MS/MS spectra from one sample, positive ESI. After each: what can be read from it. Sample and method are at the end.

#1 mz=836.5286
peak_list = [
    (184.075,100,"C12H10NO+"),
    (695.507,53,"C47H67O4+"),
    (836.529,50,"C49H75NO8P+ precursor"),
    (834.605,39),
    (696.504,26),
    (832.575,19),
    (833.710,18),
    (651.529,15),
    (697.513,13),
    (140.072,11,"C7H10NO2+")
]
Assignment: The ion is best explained as C49H75NO8P+. It comes off at 703 s.

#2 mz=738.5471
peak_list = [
    (738.549,100,"C42H77NO7P+ precursor"),
    (184.074,29,"C5H15NO4P+"),
    (597.488,20),
    (735.572,9),
    (598.494,9),
    (87.044,7,"C4H7O2+"),
    (735.447,7),
    (735.496,6),
    (311.256,5),
    (597.419,3,"C33H60NO6P+•")
]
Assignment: [M+H]+ of PC O-34:5, C42H76NO7P (rule-based lipid annotation). It comes off at 726 s.

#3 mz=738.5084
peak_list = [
    (597.490,100,"C39H65O4+"),
    (184.074,92,"C5H15NO4P+"),
    (738.509,59,"C41H73NO8P+ precursor"),
    (598.494,36),
    (313.276,26,"C22H35N+•"),
    (734.572,21),
    (735.569,20),
    (735.462,20),
    (185.079,13),
    (736.489,9)
]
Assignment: Composition C41H73NO8P+; not identified further. Class: Glycerophospholipids. It comes off at 739 s.

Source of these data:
Acquired on: maXis
This injection: run type: pooled QC
Project: CalTech murine model autism study
